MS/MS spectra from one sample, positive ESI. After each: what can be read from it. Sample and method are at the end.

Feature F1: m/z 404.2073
69.0349 Th, 6
77.0394 Th, 2
81.0337 Th, 1
83.0501 Th, 2
85.0285 Th, 2
91.0546 Th, 1
93.0702 Th, 7 (C7H9+)
105.0700 Th, 70 (C8H9+)
111.0444 Th, 3
119.0491 Th, 3
121.0644 Th, 53 (C8H9O+)
127.0386 Th, 1
129.0538 Th, 9 (C6H9O3+)
147.0643 Th, 12 (C6H11O4+)
249.1118 Th, 1
263.0909 Th, 2
265.1073 Th, 2
267.1219 Th, 32 (C14H19O5+)
281.1018 Th, 7 (C14H17O6+)
369.1691 Th, 9 (C22H25O5+)
385.9513 Th, 2
387.1794 Th, 100 (C22H27O6+)
404.2055 Th, 39 (precursor)
Annotation: Likely formula C22H26O6 ([M+NH4]+, ion C22H30NO6+). Estimated probability 0.99. It comes off at 30 s.
Chance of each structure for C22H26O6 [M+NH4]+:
Cc1ccc(C2OC3COC(c4ccc(C)cc4)OC3C(C(O)CO)O2)cc1, p=0.47
Cc1cccc(C2OC3COC(c4cccc(C)c4)OC3C(C(O)CO)O2)c1, p=0.06
Cc1ccccc1C1OC2COC(c3ccccc3C)OC2C(C(O)CO)O1, p=0.05
Cc1ccc(C2OCC(C3OC(c4ccc(C)cc4)OC3C(O)CO)O2)cc1, p=0.04
other, p=0.38

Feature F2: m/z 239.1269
59.0511 Th, 11
77.0380 Th, 8 (C6H5+)
91.0520 Th, 1
105.0327 Th, 45 (C7H5O+)
117.0917 Th, 3
123.0447 Th, 2
161.1356 Th, 1
163.0745 Th, 100 (C10H11O2+)
163.1184 Th, 2
167.0665 Th, 1
179.0995 Th, 1
179.1418 Th, 1
221.1529 Th, 3
239.1270 Th, 34 (precursor)
Annotation: Likely formula C13H18O4 ([M+H]+, ion C13H19O4+). Class: Benzene and substituted derivatives. Estimated probability 0.97. It comes off at 31 s.
Chance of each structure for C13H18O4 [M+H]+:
1-(2-hydroxypropoxy)propan-2-yl benzoate, CC(O)COCC(C)OC(=O)c1ccccc1, p=0.30
3-(3-hydroxypropoxy)propyl benzoate, O=C(OCCCOCCCO)c1ccccc1, p=0.12
2-(2-hydroxypropoxy)propyl benzoate, CC(O)COC(C)COC(=O)c1ccccc1, p=0.06
1-(1-hydroxypropan-2-yloxy)propan-2-yl benzoate, CC(CO)OCC(C)OC(=O)c1ccccc1, p=0.06
2-(1-hydroxypropan-2-yloxy)propyl benzoate, CC(CO)OC(C)COC(=O)c1ccccc1, p=0.03
other, p=0.43

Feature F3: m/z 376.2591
57.0724 Th, 2
125.0705 Th, 1 (C6H9N2O+)
126.0540 Th, 1 (C6H8NO2+)
191.1174 Th, 1 (C11H15N2O+)
208.1434 Th, 1 (C11H18N3O+)
209.1275 Th, 7 (C11H17N2O2+)
210.1118 Th, 1 (C11H16NO3+)
218.1278 Th, 3 (C12H16N3O+)
219.1125 Th, 2 (C12H15N2O2+)
260.1496 Th, 1
274.1915 Th, 1
275.1759 Th, 7 (C16H23N2O2+)
292.2023 Th, 10 (C16H26N3O2+)
293.1861 Th, 10 (C16H25N2O3+)
302.1863 Th, 18 (C17H24N3O2+)
343.2251 Th, 1
358.2476 Th, 3 (C21H32N3O2+)
376.2588 Th, 100 (precursor)
Annotation: The ion is C21H34N3O3+. Estimated probability 0.94. It comes off at 31 s.

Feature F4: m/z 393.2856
57.0727 Th, 1
126.0544 Th, 1
208.1437 Th, 1
209.1274 Th, 6 (C11H17N2O2+)
210.1113 Th, 1
218.1277 Th, 3
219.1118 Th, 2
275.1747 Th, 6 (C16H23N2O2+)
292.2017 Th, 9 (C16H26N3O2+)
293.1859 Th, 11 (C16H25N2O3+)
302.1854 Th, 13 (C19H26O3+•)
358.2494 Th, 5 (C21H32N3O2+)
375.0665 Th, 4
376.2587 Th, 100 (C21H34N3O3+)
377.0696 Th, 4
377.2471 Th, 1
377.3785 Th, 4
377.6811 Th, 2
377.8216 Th, 16
393.2852 Th, 9 (precursor)
Annotation: The ion is C21H37N4O3+. Class: Benzene and substituted derivatives. Estimated probability 0.97. It comes off at 31 s.

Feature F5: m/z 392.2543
57.0719 Th, 3
149.0223 Th, 4 (C8H5O3+)
150.0249 Th, 1
205.0822 Th, 1
207.1132 Th, 7 (C11H15N2O2+)
224.1389 Th, 6 (C11H18N3O2+)
234.1259 Th, 1
271.9396 Th, 1
290.1877 Th, 2
291.1719 Th, 1
308.1968 Th, 41 (C16H26N3O3+)
318.1805 Th, 1
351.1217 Th, 1
357.2377 Th, 1
357.2682 Th, 1
374.2433 Th, 38 (C21H32N3O3+)
374.3038 Th, 1
376.2582 Th, 1
392.2546 Th, 100 (precursor)
Annotation: The ion is C21H34N3O4+. Class: Benzene and substituted derivatives. Estimated probability 1.00. It comes off at 49 s.

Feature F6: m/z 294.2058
57.0726 Th, 3
89.0620 Th, 2
101.0665 Th, 1
105.0685 Th, 2
133.0608 Th, 4
133.0954 Th, 2
135.0786 Th, 1
146.0725 Th, 3
147.0815 Th, 1
151.0958 Th, 5
157.0515 Th, 2
157.1047 Th, 1
161.0951 Th, 52 (C11H13O+)
165.0543 Th, 11 (C9H9O3+)
175.1124 Th, 9
179.1055 Th, 12 (C11H15O2+)
193.1228 Th, 1
203.1050 Th, 36
210.1201 Th, 2
217.1577 Th, 3
219.1387 Th, 2
221.1175 Th, 100 (C13H17O3+)
235.1696 Th, 2
277.1808 Th, 32 (C17H25O3+)
277.2393 Th, 19
294.2063 Th, 53 (precursor)
Annotation: The ion is C17H28NO3+. Estimated probability 1.00. It comes off at 56 s.

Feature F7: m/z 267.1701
80.9729 Th, 5 (H2O3P+)
98.9842 Th, 100 (H4O4P+)
155.0455 Th, 23 (C4H12O4P+)
164.9525 Th, 2
211.1086 Th, 24 (C8H20O4P+)
231.2102 Th, 1
249.1845 Th, 2
267.1719 Th, 62 (precursor)
Annotation: [M+H]+ of C12H27O4P: Tributyl phosphate, CCCCOP(=O)(OCCCC)OCCCC. Class: Organic phosphoric acids and derivatives. Estimated probability 0.92. It comes off at 69 s.
Chance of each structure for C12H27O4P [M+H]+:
Tributyl phosphate, CCCCOP(=O)(OCCCC)OCCCC, p=0.92
other, p=0.08

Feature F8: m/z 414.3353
88.1122 Th, 3
102.1261 Th, 2
119.0871 Th, 2
133.1010 Th, 2
135.1158 Th, 2
145.1019 Th, 1
147.1163 Th, 3
149.1314 Th, 4
157.1015 Th, 2
159.1140 Th, 3
161.1315 Th, 5 (C12H17+)
171.1168 Th, 2
173.1318 Th, 2
181.1205 Th, 2
201.1624 Th, 2
213.1628 Th, 1
215.1786 Th, 3
251.1768 Th, 2
253.1937 Th, 19 (C19H25+)
271.1571 Th, 4
271.2071 Th, 7
279.2102 Th, 2
283.2419 Th, 15 (C21H31+)
347.2705 Th, 2
379.3007 Th, 16 (C27H39O+)
396.2935 Th, 2
397.3076 Th, 100 (C27H41O2+)
414.3330 Th, 55 (precursor)
Annotation: The ion is C27H44NO2+. Estimated probability 0.97. It comes off at 83 s.

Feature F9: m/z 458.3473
57.0706 Th, 1
71.0877 Th, 1
88.1110 Th, 2
89.0582 Th, 2
121.0646 Th, 5 (C8H9O+)
133.0842 Th, 5
147.0764 Th, 2
165.0880 Th, 7
177.1138 Th, 2
209.1151 Th, 3
221.1450 Th, 1
247.2056 Th, 3 (C17H27O+)
291.2331 Th, 5
297.2936 Th, 1
315.1800 Th, 35 (C16H27O6+)
335.2507 Th, 3
377.2774 Th, 2
391.3081 Th, 2
400.3517 Th, 1
400.3911 Th, 1
409.2986 Th, 1
409.3296 Th, 2
423.3615 Th, 1
424.2497 Th, 1
440.3156 Th, 2
441.2401 Th, 1
441.3206 Th, 66 (C25H45O6+)
458.3463 Th, 100 (precursor)
Annotation: Likely formula C25H44O6 ([M+NH4]+, ion C25H48NO6+). Class: Benzene and substituted derivatives. Estimated probability 0.98. It comes off at 89 s.
Chance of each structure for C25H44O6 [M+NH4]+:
CCCCCCC(C)(C)c1ccc(OCCOCCOCCOCCOCCO)cc1, p=0.50
CCCCCCCCCc1ccc(OCCOCCOCCOCCOCCO)cc1, p=0.06
CCC(C)CCC(CC)c1ccc(OCCOCCOCCOCCOCCO)cc1, p=0.04
CCCCCC(C)(CC)c1ccc(OCCOCCOCCOCCOCCO)cc1, p=0.04
other, p=0.36

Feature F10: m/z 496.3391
86.0969 Th, 2 (C5H12N+)
104.1071 Th, 11 (C5H14NO+)
124.9986 Th, 3 (C2H6O4P+)
166.0612 Th, 1
184.0721 Th, 43 (C5H15NO4P+)
258.1097 Th, 1
313.2729 Th, 4 (C19H37O3+)
419.2536 Th, 1
478.3289 Th, 23 (C24H49NO6P+)
494.7599 Th, 2
496.3376 Th, 100 (precursor)
Annotation: Level 3: LPC 16:0 | C24H50NO7P | [M+H]+. It comes off at 95 s.

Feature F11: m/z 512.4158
59.0584 Th, 1
89.0584 Th, 3
133.0853 Th, 7 (C6H13O3+)
169.1969 Th, 1
177.1086 Th, 4
213.2212 Th, 2 (C14H29O+)
221.1329 Th, 2
234.1146 Th, 1
239.1487 Th, 1 (C10H23O6+)
257.2503 Th, 1
283.1756 Th, 1 (C12H27O7+)
301.2712 Th, 1
313.2737 Th, 1
327.2014 Th, 24 (C14H31O8+)
327.3046 Th, 3
411.1066 Th, 1
452.2103 Th, 1
453.3200 Th, 1
459.3766 Th, 1
471.3156 Th, 2
477.3340 Th, 1
495.3852 Th, 25 (C26H55O8+)
510.7638 Th, 1
512.4119 Th, 100 (precursor)
Annotation: Likely formula C26H54O8 ([M+NH4]+, ion C26H58NO8+). Class: Organooxygen compounds. Estimated probability 0.95. It comes off at 95 s.
Chance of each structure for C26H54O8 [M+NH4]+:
Dodecylheptaglycol, CCCCCCCCCCCCOCCOCCOCCOCCOCCOCCOCCO, p=0.18
CCCCCCCCCCC(C)OCCOCCOCCOCCOCCOCCOCCO (in silico), p=0.07
CCCCCCCC(CCCC)OCCOCCOCCOCCOCCOCCOCCO, p=0.06
other, p=0.69

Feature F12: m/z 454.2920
62.0624 Th, 1
155.0077 Th, 2
216.0601 Th, 1
239.2371 Th, 1
282.2816 Th, 4
312.2833 Th, 1
313.2732 Th, 60 (C19H37O3+)
393.2389 Th, 4 (C19H38O6P+)
413.2680 Th, 1
419.2997 Th, 1
419.3319 Th, 1
436.2824 Th, 18 (C21H43NO6P+)
454.2942 Th, 100 (precursor)
Annotation: LPE 16:0, C21H44NO7P, [M+H]+; lysophosphatidylethanolamine by its class-specific fragments. It comes off at 97 s.

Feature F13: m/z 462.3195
107.0870 Th, 1
109.0999 Th, 1
121.0990 Th, 2
123.1176 Th, 1
135.1161 Th, 2
147.1154 Th, 1
149.1304 Th, 5
187.1477 Th, 1
191.1023 Th, 2
201.1235 Th, 1
205.1936 Th, 3
217.1194 Th, 1
231.1322 Th, 1
245.1493 Th, 2
255.2104 Th, 1
283.2024 Th, 2
300.2317 Th, 2
301.2148 Th, 100 (C20H29O2+)
308.2899 Th, 1
318.2408 Th, 9 (C20H32NO2+)
319.2257 Th, 20 (C20H31O3+)
341.0198 Th, 2
343.1938 Th, 1
402.2285 Th, 1
427.3181 Th, 1
444.2740 Th, 1
445.1223 Th, 1
445.2910 Th, 9
Annotation: The ion is C27H44NO5+. Estimated probability 0.99. It comes off at 105 s.

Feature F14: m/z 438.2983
133.0844 Th, 1
155.0103 Th, 1 (C3H8O5P+)
239.1469 Th, 1
266.2836 Th, 31 (C18H36N+)
284.2945 Th, 14 (C18H38NO+)
364.2603 Th, 3 (C18H39NO4P+)
378.1239 Th, 1
395.2523 Th, 2
420.2849 Th, 15 (C21H43NO5P+)
420.3513 Th, 1
421.3406 Th, 1
421.3639 Th, 1
438.2989 Th, 100 (precursor)
Annotation: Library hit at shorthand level: LPE O-16:1 | C21H44NO6P | [M+H]+. The chain is known only by its carbons and double bonds. Class: ether lysophosphatidylethanolamine. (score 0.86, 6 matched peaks). It comes off at 115 s.

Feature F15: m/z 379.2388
71.0873 Th, 1
101.1074 Th, 3
105.0342 Th, 2
157.0284 Th, 1
157.0999 Th, 1
177.0686 Th, 2
178.0782 Th, 1
203.0715 Th, 2
204.0798 Th, 12 (C15H10N+)
206.0924 Th, 1
214.9545 Th, 3
232.0748 Th, 88
250.0857 Th, 100 (C16H12NO2+)
269.2256 Th, 2
287.2407 Th, 1
361.2856 Th, 7
362.2129 Th, 18
379.2404 Th, 29 (precursor)
Annotation: [M+NH4]+ of C24H27NO2: Octocrylene, CCCCC(CC)COC(=O)C(C#N)=C(c1ccccc1)c1ccccc1. Estimated probability 0.94. It comes off at 125 s.
Chance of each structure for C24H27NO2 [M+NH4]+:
Octocrylene, CCCCC(CC)COC(=O)C(C#N)=C(c1ccccc1)c1ccccc1, p=0.94
other, p=0.06

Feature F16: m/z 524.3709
86.0966 Th, 1
104.1069 Th, 6 (C5H14NO+)
124.9999 Th, 1 (C2H6O4P+)
184.0729 Th, 26 (C5H15NO4P+)
258.1101 Th, 1
341.3050 Th, 2 (C21H41O3+)
447.2870 Th, 1
506.3610 Th, 14 (C26H53NO6P+)
522.7006 Th, 1
524.3705 Th, 100 (precursor)
Annotation: lysophosphatidylcholine; LPC 18:0; C26H54NO7P; [M+H]+. The spectrum gives chain length, not branching or attachment site. It comes off at 141 s.

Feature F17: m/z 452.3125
89.0604 Th, 1
133.0871 Th, 2
149.0203 Th, 1
155.0114 Th, 1
177.1134 Th, 1
239.1495 Th, 10
280.3003 Th, 22 (C19H38N+)
293.1761 Th, 1
298.3089 Th, 11 (C19H40NO+)
321.2126 Th, 1
363.3084 Th, 1
378.2813 Th, 4
379.2946 Th, 1
381.2934 Th, 1
381.3118 Th, 1
389.2793 Th, 1
392.2002 Th, 1
399.3181 Th, 5
406.4025 Th, 1
409.2621 Th, 1
417.2546 Th, 1
417.2936 Th, 1
417.3316 Th, 5
434.3030 Th, 12 (C22H45NO5P+)
434.3958 Th, 1
435.3126 Th, 2
435.3681 Th, 11
452.3140 Th, 100 (precursor)
Annotation: Lipid LPE O-17:1 (C22H46NO6P, [M+H]+); chains and positions are not fixed. Estimated probability 0.91. It comes off at 146 s.

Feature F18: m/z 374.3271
55.0562 Th, 2
67.0549 Th, 2
69.0714 Th, 2
81.0694 Th, 3
83.0867 Th, 3
93.0711 Th, 2
95.0864 Th, 4
97.1004 Th, 3
107.0852 Th, 3
109.1010 Th, 4
111.1161 Th, 2
121.1011 Th, 7 (C9H13+)
123.1156 Th, 2
135.1163 Th, 8 (C10H15+)
137.1328 Th, 2
139.1103 Th, 1
149.1309 Th, 5
151.1462 Th, 2
163.1464 Th, 3
165.1614 Th, 2
167.1407 Th, 1
247.2416 Th, 25 (C18H31+)
265.2518 Th, 60 (C18H33O+)
283.2622 Th, 9 (C18H35O2+)
321.2802 Th, 1
339.2883 Th, 100 (C21H39O3+)
357.2997 Th, 88 (C21H41O4+)
374.3231 Th, 29 (precursor)
Annotation: Lipid MG 18:1 (C21H40O4, [M+NH4]+); chains and positions are not fixed. Estimated probability 0.91. It comes off at 168 s.

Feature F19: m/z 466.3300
155.0099 Th, 1
294.3148 Th, 34 (C20H40N+)
312.3251 Th, 17 (C20H42NO+)
392.2920 Th, 4 (C20H43NO4P+)
423.2891 Th, 1
448.3176 Th, 16 (C23H47NO5P+)
466.3281 Th, 100 (precursor)
Annotation: Likely formula C23H48NO6P ([M+H]+, ion C23H49NO6P+). Class: Glycerophospholipids. Estimated probability 0.98. It comes off at 169 s.

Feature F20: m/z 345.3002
57.0721 Th, 5
67.0556 Th, 1
71.0859 Th, 4 (C5H11+)
81.0708 Th, 2
83.0857 Th, 2
85.1028 Th, 2
95.0856 Th, 5 (C7H11+)
97.1014 Th, 2
109.1011 Th, 3
123.1163 Th, 2
137.1315 Th, 2
235.2402 Th, 2
253.2510 Th, 28 (C17H33O+)
271.2637 Th, 7 (C17H35O2+)
285.1668 Th, 3
327.2888 Th, 100 (C20H39O3+)
328.0798 Th, 4
345.2979 Th, 34 (precursor)
Annotation: The ion is C20H41O4+. Class: Glycerolipids. Estimated probability 1.00. It comes off at 188 s.

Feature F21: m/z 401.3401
59.0635 Th, 4
109.0993 Th, 2
121.1014 Th, 2
131.0871 Th, 2
133.0987 Th, 4
135.1127 Th, 2
145.0932 Th, 2
157.0985 Th, 6
159.1172 Th, 2
163.1108 Th, 2
205.1968 Th, 2
229.1533 Th, 2
239.1807 Th, 2
243.1964 Th, 4
253.1998 Th, 3
271.2391 Th, 2
275.2319 Th, 5
289.2542 Th, 3
323.2172 Th, 5
323.2308 Th, 2
341.0942 Th, 14
343.1815 Th, 3
355.3083 Th, 2
365.3161 Th, 14
382.0992 Th, 2
383.3300 Th, 79 (C27H43O+)
384.3317 Th, 5
401.3381 Th, 100 (precursor)
Annotation: Likely formula C27H44O2 ([M+H]+, ion C27H45O2+). Class: Steroids and steroid derivatives. Estimated probability 0.97. It comes off at 191 s.
Chance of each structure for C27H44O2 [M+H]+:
alfacalcidol, C=C1C(=CC=C2CCCC3(C)C2CCC3C(C)CCCC(C)C)CC(O)CC1O, p=0.35
cholesta-5,7-dien-3beta,25-diol, CC(CCCC(C)(C)O)C1CCC2C3=CC=C4CC(O)CCC4(C)C3CCC21C, p=0.10
cholesta-5,7-dien-3beta,24S-diol, CC(C)C(O)CCC(C)C1CCC2C3=CC=C4CC(O)CCC4(C)C3CCC21C, p=0.07
Cholesta-5,7-diene-1,3-diol, CC(C)CCCC(C)C1CCC2C3=CC=C4CC(O)CC(O)C4(C)C3CCC21C, p=0.04
other, p=0.44

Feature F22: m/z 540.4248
131.0856 Th, 1
145.1017 Th, 2
149.0957 Th, 2
163.1112 Th, 2
165.0902 Th, 11 (C10H13O2+)
167.0711 Th, 1
189.0880 Th, 4
191.1061 Th, 27 (C12H15O2+)
193.0883 Th, 3
207.1013 Th, 5 (C12H15O3+)
209.1171 Th, 5 (C12H17O3+)
210.1471 Th, 1
211.0951 Th, 5 (C11H15O4+)
217.0859 Th, 4 (C13H13O3+)
235.0968 Th, 11 (C13H15O4+)
253.1076 Th, 34 (C13H17O5+)
271.1158 Th, 9 (C13H19O6+)
443.3830 Th, 2
459.3820 Th, 2
461.4035 Th, 1
480.3196 Th, 1
487.2111 Th, 1
487.3769 Th, 3 (C31H51O4+)
505.3855 Th, 4 (C31H53O5+)
522.4084 Th, 2
522.4258 Th, 1
523.4000 Th, 60 (C31H55O6+)
540.4247 Th, 100 (precursor)
Annotation: Best ion formula, uncertain: C31H58NO6+. Estimated probability 0.69. It comes off at 196 s.

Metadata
Organism or sample type: Mus musculus
Material: macrophages
Genotype: wild type
Method: QTOF positive mode
Treatment: BSA (control)
Data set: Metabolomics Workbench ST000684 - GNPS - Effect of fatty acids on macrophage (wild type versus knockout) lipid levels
